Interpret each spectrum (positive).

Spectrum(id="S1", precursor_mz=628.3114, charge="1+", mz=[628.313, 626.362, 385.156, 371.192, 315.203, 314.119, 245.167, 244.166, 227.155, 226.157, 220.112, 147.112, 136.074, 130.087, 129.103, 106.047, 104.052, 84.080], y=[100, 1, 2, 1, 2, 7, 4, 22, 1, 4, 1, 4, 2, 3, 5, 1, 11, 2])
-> C27H46N7O8S+; most likely C27H45N7O8S as [M+H]+. No structure assigned. Retention time: 1.4 min.
Annotated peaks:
- 84.080 C5H10N+
- 104.052 C4H10NS+
- 130.087 C6H12NO2+
- 147.112 C6H15N2O2+
- 226.157 C16H20N+
- 227.155 C15H19N2+
- 244.166 C11H22N3O3+
- 315.203 C14H27N4O4+
- 628.313 C27H46N7O8S+ (precursor)
Possible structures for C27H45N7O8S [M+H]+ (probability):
- 0.20 CSCCC(NC(=O)C(C)NC(=O)C1CCC(=O)N1)C(=O)NC(C)C(=O)N1CCCC1C(=O)NC(CCCCN)C(=O)O (in silico)
- 0.80 none of these

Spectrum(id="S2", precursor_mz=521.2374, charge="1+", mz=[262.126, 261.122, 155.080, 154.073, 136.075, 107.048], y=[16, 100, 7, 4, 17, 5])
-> The ion is C28H33N4O6+. Likely class: Carboxylic acids and derivatives. Retention time: 1.4 min.
Annotated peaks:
- 107.048 C7H7O+
- 136.075 C8H10NO+
- 155.080 C7H11N2O2+
- 261.122 C14H17N2O3+

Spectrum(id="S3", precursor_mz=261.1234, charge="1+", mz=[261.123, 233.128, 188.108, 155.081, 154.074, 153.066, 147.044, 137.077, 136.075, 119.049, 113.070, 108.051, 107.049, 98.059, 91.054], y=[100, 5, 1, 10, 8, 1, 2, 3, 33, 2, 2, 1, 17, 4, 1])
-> Putatively cyclo(tyrosyl-prolyl) (C14H16N2O3, [M+H]+): O=C1C(Cc2ccc(O)cc2)N=C(O)C2CCCN12. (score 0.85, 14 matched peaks). Retention time: 1.5 min.
Annotated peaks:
- 91.054 C7H7+ benzyl/tropylium
- 98.059 C5H8NO+
- 107.049 C7H7O+ hydroxybenzyl
- 113.070 C5H9N2O+
- 119.049 C8H7O+
- 136.075 C8H10NO+ tyrosine immonium
- 147.044 C9H7O2+
- 153.066 C7H9N2O2+ (piece *C1N=C(O)C2CCCN2C1=O)
- 154.074 C7H10N2O2+•
- 155.081 C7H11N2O2+ (piece *C1N=C(O)C2CCCN2C1=O)
- 188.108 C12H14NO+ (C2H3NO2 lost)
- 233.128 C13H17N2O2+ (CO lost)
- 261.123 C14H17N2O3+ (precursor)

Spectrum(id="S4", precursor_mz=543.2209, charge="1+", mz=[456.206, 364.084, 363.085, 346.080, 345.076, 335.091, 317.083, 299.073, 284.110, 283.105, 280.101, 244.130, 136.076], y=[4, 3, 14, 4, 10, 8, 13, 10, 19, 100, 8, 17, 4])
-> The ion is C28H32N4NaO6+. Retention time: 1.6 min.
Annotated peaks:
- 299.073 C12H12N4NaO4+
- 317.083 C12H14N4NaO5+
- 345.076 C21H13O5+

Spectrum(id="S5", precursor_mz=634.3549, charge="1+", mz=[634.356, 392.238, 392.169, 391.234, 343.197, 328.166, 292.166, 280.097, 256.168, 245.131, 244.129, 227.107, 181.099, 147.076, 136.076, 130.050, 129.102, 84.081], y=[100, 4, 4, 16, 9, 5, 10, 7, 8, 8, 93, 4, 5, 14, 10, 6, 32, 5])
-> C30H48N7O8+; most likely C30H47N7O8 as [M+H]+. No structure assigned. Retention time: 1.6 min.
Annotated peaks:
- 84.081 C5H10N+
- 129.102 C6H13N2O+
- 130.050 C5H8NO3+
- 136.076 C8H10NO+
- 147.076 C5H11N2O3+
- 227.107 C15H15O2+
- 292.166 C15H22N3O3+
- 328.166 C18H22N3O3+
- 343.197 C15H27N4O5+
- 634.356 C30H48N7O8+ (precursor)
Possible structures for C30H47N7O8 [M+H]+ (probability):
- 0.21 CC(C)C(NC(=O)C(CCCCN)NC(=O)C(N)Cc1ccc(O)cc1)C(=O)N1CCCC1C(=O)NC(CCC(N)=O)C(=O)O (in silico)
- 0.04 CC(C)C(NC(=O)C(Cc1ccc(O)cc1)NC(=O)C(N)CCCCN)C(=O)N1CCCC1C(=O)NC(CCC(N)=O)C(=O)O (in silico)
- 0.75 none of these

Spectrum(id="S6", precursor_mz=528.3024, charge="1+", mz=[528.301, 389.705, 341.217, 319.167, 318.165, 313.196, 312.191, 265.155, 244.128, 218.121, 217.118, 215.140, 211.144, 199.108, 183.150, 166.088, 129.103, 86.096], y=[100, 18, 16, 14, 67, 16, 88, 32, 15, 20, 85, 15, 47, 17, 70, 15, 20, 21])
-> C24H42N5O8+; most likely C24H41N5O8 as [M+H]+. No structure assigned. Likely class: Polypeptides. Retention time: 1.6 min.
Annotated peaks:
- 86.096 C5H12N+
- 129.103 C6H13N2O+
- 199.108 C9H15N2O3+
- 211.144 C11H19N2O2+
- 215.140 C13H17N3+•
- 217.118 C9H17N2O4+
- 244.128 C10H18N3O4+
- 265.155 C14H21N2O3+
- 312.191 C15H26N3O4+
- 318.165 C13H24N3O6+
- 528.301 C24H42N5O8+ (precursor)

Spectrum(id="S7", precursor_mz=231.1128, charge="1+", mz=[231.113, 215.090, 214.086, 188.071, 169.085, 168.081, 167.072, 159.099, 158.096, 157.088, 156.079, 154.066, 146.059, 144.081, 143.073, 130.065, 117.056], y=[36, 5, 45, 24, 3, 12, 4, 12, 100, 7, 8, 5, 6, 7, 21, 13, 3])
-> Putatively Tetrahydroharman-3-carboxylic acid (C13H14N2O2, [M+H]+): CC1NC(C(=O)O)Cc2c1[nH]c1ccccc21. Retention time: 1.6 min.
Annotated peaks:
- 130.065 C9H8N+ indolylmethyl (quinolinium)
- 143.073 C10H9N+•
- 144.081 C10H10N+ (C3H5NO2 lost)
- 146.059 C9H8NO+ (C4H7NO lost)
- 154.066 C11H8N+ (C2H7NO2 lost)
- 156.079 C11H10N+ (C2H5NO2 lost)
- 158.096 C11H12N+ (C2H3NO2 lost)
- 168.081 C12H10N+ (CH5NO2 lost)
- 188.071 C11H10NO2+ (C2H5N lost)
- 214.086 C13H12NO2+ (NH3 lost)
- 231.113 C13H15N2O2+ (precursor)

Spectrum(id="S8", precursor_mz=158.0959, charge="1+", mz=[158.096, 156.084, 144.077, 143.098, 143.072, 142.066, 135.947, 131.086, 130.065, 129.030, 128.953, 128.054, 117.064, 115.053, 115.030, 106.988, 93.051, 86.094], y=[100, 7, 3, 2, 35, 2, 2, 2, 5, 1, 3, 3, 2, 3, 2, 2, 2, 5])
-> The ion is C11H12N+. Possibly formed in the source. Retention time: 1.6 min.
Annotated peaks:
- 115.053 C9H7+ (C2H5N lost)
- 130.065 C9H8N+ (C2H4 lost)
- 131.086 C10H11+ (HCN lost)
- 142.066 C10H8N+ (CH4 lost)
- 143.072 C10H9N+•
- 158.096 C11H12N+ (precursor)

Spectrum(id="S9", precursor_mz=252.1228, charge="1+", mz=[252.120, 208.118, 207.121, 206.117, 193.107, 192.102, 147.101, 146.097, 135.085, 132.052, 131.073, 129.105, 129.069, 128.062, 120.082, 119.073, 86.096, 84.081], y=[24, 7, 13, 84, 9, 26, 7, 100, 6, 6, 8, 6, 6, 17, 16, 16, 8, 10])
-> C13H18NO4+; most likely C13H17NO4 as [M+H]+. No structure assigned. Likely class: Carboxylic acids and derivatives. Retention time: 1.7 min.
Annotated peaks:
- 84.081 C5H10N+
- 86.096 C5H12N+
- 119.073 C8H9N+•
- 120.082 C8H10N+
- 128.062 C10H8+•
- 129.069 C10H9+
- 146.097 C10H12N+
- 192.102 C11H14NO2+ (C2H4O2 lost)
- 206.117 C12H16NO2+ (CH2O2 lost)
- 252.120 C13H18NO4+ (precursor)

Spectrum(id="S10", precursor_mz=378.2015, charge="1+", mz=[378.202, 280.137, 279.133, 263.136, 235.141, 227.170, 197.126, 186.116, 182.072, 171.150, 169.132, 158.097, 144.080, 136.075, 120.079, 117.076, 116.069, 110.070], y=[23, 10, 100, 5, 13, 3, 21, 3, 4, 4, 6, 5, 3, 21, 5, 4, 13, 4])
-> C19H28N3O5+; most likely C19H27N3O5 as [M+H]+. No structure assigned. Likely class: Carboxylic acids and derivatives. Retention time: 1.7 min.
Annotated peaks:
- 110.070 C5H8N3+
- 116.069 C5H10NO2+
- 120.079 C8H10N+
- 136.075 C8H10NO+
- 158.097 C11H12N+
- 169.132 C9H17N2O+
- 197.126 C10H17N2O2+
- 279.133 C14H19N2O4+ (C5H9NO lost)
- 378.202 C19H28N3O5+ (precursor)
Possible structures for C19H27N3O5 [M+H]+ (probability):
- 0.12 Val-Tyr-Pro, CC(C)C(N)C(=O)NC(Cc1ccc(O)cc1)C(=O)N1CCCC1C(=O)O
- 0.07 Val-Pro-Tyr, CC(C)C(N)C(=O)N1CCCC1C(=O)NC(Cc1ccc(O)cc1)C(=O)O
- 0.81 none of these

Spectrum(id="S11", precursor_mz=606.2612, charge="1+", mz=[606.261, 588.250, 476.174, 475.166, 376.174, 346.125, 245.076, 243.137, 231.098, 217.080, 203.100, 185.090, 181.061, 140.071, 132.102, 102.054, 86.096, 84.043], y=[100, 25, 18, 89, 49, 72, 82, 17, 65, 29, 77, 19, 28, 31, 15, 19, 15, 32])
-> C24H40N5O13+; most likely C24H39N5O13 as [M+H]+. No structure assigned. Retention time: 1.7 min.
Annotated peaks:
- 84.043 C4H6NO+
- 86.096 C5H12N+
- 102.054 C4H8NO2+
- 132.102 C6H14NO2+
- 140.071 C7H10NO2+
- 181.061 C8H9N2O3+
- 185.090 C6H11N5O2+•
- 231.098 C9H15N2O5+
- 243.137 C16H19O2+
- 245.076 C9H13N2O6+
- 346.125 C13H20N3O8+
- 376.174 C20H26NO6+
- 588.250 C24H38N5O12+ (H2O lost)
- 606.261 C24H40N5O13+ (precursor)
Possible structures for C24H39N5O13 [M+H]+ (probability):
- 0.06 CCC(C)C(NC(=O)C(CCC(=O)O)NC(=O)C(CC(=O)O)NC(=O)C(CCC(=O)O)NC(=O)C(N)C(C)O)C(=O)O (in silico)
- 0.04 CC(C)CC(NC(=O)C(CCC(=O)O)NC(=O)C(CC(=O)O)NC(=O)C(CCC(=O)O)NC(=O)C(N)C(C)O)C(=O)O (in silico)
- 0.90 none of these

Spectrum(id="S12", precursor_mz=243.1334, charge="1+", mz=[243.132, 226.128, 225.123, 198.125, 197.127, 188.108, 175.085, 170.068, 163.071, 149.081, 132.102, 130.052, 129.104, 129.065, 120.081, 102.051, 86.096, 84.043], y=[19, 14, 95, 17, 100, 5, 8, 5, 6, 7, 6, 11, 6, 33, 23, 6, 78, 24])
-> The ion is C11H19N2O4+. Likely class: Carboxylic acids and derivatives. Retention time: 1.8 min.
Annotated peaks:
- 86.096 C5H12N+
- 120.081 C8H10N+
- 129.065 C5H9N2O2+
- 130.052 C8H6N2+•
- 132.102 C6H14NO2+
- 149.081 C6H13O4+ (C5H6N2 lost)
- 163.071 C5H11N2O4+ (C6H8 lost)
- 175.085 C10H11N2O+ (CH8O3 lost)
- 197.127 C10H17N2O2+ (CH2O2 lost)
- 225.123 C11H17N2O3+ (H2O lost)
- 243.132 C11H19N2O4+ (precursor)

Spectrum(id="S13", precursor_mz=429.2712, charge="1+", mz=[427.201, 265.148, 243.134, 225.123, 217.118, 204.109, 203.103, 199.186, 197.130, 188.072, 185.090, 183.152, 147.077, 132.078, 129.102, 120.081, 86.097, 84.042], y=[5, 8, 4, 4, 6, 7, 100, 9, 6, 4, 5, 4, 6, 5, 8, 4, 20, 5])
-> C20H37N4O6+; most likely C20H36N4O6 as [M+H]+. No structure assigned. Likely class: Polypeptides. Retention time: 1.9 min.
Annotated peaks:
- 86.097 C5H12N+
- 120.081 C8H10N+
- 129.102 C6H13N2O+
- 147.077 C5H11N2O3+
- 203.103 C8H15N2O4+
- 217.118 C9H17N2O4+
- 225.123 C11H17N2O3+
- 243.134 C11H19N2O4+
- 265.148 C9H21N4O5+

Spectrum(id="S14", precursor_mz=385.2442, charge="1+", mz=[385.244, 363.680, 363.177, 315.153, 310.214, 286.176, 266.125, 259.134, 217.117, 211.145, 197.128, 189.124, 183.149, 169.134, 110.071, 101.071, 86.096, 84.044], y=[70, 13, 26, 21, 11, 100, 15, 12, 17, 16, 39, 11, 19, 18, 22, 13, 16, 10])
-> C18H33N4O5+; most likely C18H32N4O5 as [M+H]+. No structure assigned. Likely class: Polypeptides. Retention time: 1.9 min.
Annotated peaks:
- 84.044 C4H6NO+
- 86.096 C5H12N+
- 101.071 C4H9N2O+
- 110.071 C5H8N3+
- 169.134 C9H17N2O+
- 183.149 C10H19N2O+
- 189.124 C8H17N2O3+
- 197.128 C10H17N2O2+
- 217.117 C9H17N2O4+
- 266.125 C13H18N2O4+•
- 286.176 C13H24N3O4+ (C5H9NO lost)
- 385.244 C18H33N4O5+ (precursor)
Possible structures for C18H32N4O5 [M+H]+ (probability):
- 0.15 CC(C)CC(NC(=O)C1CCCN1C(=O)C(N)C(C)C)C(=O)NCC(=O)O (in silico)
- 0.04 CCC(C)C(NC(=O)C1CCCN1C(=O)C(N)C(C)C)C(=O)NCC(=O)O (in silico)
- 0.81 none of these

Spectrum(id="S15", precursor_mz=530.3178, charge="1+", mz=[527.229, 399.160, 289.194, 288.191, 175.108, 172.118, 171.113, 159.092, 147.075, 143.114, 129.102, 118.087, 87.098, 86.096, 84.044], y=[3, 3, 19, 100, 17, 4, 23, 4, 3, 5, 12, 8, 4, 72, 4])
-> C24H44N5O8+; most likely C24H43N5O8 as [M+H]+. No structure assigned. Retention time: 2.0 min.
Annotated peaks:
- 86.096 C5H12N+
- 118.087 C5H12NO2+
- 129.102 C6H13N2O+
- 171.113 C8H15N2O2+
- 175.108 C7H15N2O3+
- 288.191 C13H26N3O4+

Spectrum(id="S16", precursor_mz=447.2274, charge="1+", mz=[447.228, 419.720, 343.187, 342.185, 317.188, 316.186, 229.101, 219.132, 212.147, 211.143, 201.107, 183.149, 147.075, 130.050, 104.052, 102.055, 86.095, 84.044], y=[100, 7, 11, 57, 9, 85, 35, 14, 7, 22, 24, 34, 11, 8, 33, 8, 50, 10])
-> C19H35N4O6S+; most likely C19H34N4O6S as [M+H]+. No structure assigned. Retention time: 2.1 min.
Annotated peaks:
- 84.044 C4H6NO+
- 86.095 C5H12N+
- 102.055 C4H8NO2+
- 104.052 C4H10NS+
- 130.050 C5H8NO3+
- 147.075 C5H11N2O3+
- 183.149 C10H19N2O+
- 211.143 C11H19N2O2+
- 219.132 C9H19N2O4+
- 316.186 C14H26N3O5+
- 342.185 C16H28N3O3S+
Possible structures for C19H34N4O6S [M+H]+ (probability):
- 0.08 CSCCC(N)C(=O)N1CCCC1C(=O)NC(CC(C)C)C(=O)NC(CO)C(=O)O (in silico)
- 0.07 CCC(C)C(NC(=O)C1CCCN1C(=O)C(N)CCSC)C(=O)NC(CO)C(=O)O (in silico)
- 0.85 none of these

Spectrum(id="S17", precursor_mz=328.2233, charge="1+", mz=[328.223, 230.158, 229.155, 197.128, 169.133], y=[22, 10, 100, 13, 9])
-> C16H30N3O4+; most likely C16H29N3O4 as [M+H]+. No structure assigned. Likely class: Carboxylic acids and derivatives. Retention time: 2.3 min.
Annotated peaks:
- 169.133 C9H17N2O+
- 197.128 C10H17N2O2+
- 229.155 C11H21N2O3+ (C5H9NO lost)
- 328.223 C16H30N3O4+ (precursor)
Possible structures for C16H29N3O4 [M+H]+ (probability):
- 0.50 Diprotin B, CC(C)CC(NC(=O)C1CCCN1C(=O)C(N)C(C)C)C(=O)O
- 0.31 CCC(C)C(NC(=O)C1CCCN1C(=O)C(N)C(C)C)C(=O)O
- 0.19 none of these

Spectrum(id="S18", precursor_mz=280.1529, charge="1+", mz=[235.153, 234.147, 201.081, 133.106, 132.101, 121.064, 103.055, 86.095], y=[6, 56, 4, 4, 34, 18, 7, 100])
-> The ion is C15H22NO4+. Likely class: Carboxylic acids and derivatives. Retention time: 3.1 min.
Annotated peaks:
- 86.095 C5H12N+
- 103.055 C8H7+
- 121.064 C8H9O+
- 132.101 C6H14NO2+
- 234.147 C14H20NO2+ (CH2O2 lost)

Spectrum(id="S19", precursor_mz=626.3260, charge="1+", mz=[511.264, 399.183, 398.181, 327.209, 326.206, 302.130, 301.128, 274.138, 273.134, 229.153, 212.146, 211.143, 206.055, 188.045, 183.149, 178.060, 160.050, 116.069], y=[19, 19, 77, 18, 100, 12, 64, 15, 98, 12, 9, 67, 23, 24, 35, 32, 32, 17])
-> C31H44N7O7+; most likely C31H43N7O7 as [M+H]+. No structure assigned. Likely class: Carboxylic acids and derivatives. Retention time: 3.1 min.
Annotated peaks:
- 160.050 C8H6N3O+
- 178.060 C8H8N3O2+
- 183.149 C10H19N2O+
- 188.045 C9H6N3O2+
- 206.055 C9H8N3O3+
- 211.143 C11H19N2O2+
- 229.153 C11H21N2O3+
- 398.181 C20H24N5O4+

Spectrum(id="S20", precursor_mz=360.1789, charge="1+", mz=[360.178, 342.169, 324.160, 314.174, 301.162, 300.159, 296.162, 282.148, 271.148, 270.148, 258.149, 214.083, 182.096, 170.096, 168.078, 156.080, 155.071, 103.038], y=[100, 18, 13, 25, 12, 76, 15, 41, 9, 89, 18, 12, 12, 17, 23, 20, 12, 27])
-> C20H26NO5+; most likely C20H25NO5 as [M+H]+. No structure assigned. Retention time: 3.2 min.
Annotated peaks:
- 103.038 C4H7O3+
- 155.071 C11H9N+•
- 156.080 C11H10N+
- 168.078 C9H12O3+•
- 170.096 C12H12N+
- 182.096 C13H12N+
- 214.083 C10H14O5+•
- 258.149 C16H20NO2+
- 270.148 C17H20NO2+ (C3H6O3 lost)
- 282.148 C18H20NO2+ (C2H6O3 lost)
- 296.162 C19H22NO2+ (CH2O2 + H2O lost)
- 300.159 C18H22NO3+ (C2H4O2 lost)
- 314.174 C19H24NO3+ (CH2O2 lost)
- 324.160 C20H22NO3+ (2 H2O lost)
- 342.169 C20H24NO4+ (H2O lost)

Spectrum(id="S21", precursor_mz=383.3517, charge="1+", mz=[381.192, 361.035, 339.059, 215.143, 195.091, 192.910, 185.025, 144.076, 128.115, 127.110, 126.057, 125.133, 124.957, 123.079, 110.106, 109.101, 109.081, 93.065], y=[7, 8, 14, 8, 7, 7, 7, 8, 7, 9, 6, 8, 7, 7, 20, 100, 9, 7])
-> The ion is C24H47O3+. Retention time: 7.0 min.
Annotated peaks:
- 109.101 C8H13+
- 123.079 C8H11O+
- 125.133 C9H17+
- 127.110 C8H15O+

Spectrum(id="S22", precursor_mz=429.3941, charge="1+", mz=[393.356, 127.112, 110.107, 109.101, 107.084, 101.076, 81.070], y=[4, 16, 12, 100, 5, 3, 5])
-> C26H53O4+; most likely C26H52O4 as [M+H]+. No structure assigned. Likely class: Fatty Acyls. Retention time: 7.7 min.
Annotated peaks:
- 81.070 C6H9+
- 107.084 C8H11+
- 109.101 C8H13+
- 127.112 C8H15O+

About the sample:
Organism listed for the study: Homo sapiens
Instrument: maXis
Run details: medium: tryptic soy broth; extract: SPE, 100% methanol elution; material: culture supernatant; strain: Bifidobacterium longum subsp. longum 44B; setting: anaerobic; method: C18 reverse phase, positive ESI, maXis Impact HD
Study: HMP cultures full set
Tags: bacteria, cultures, gut
Repository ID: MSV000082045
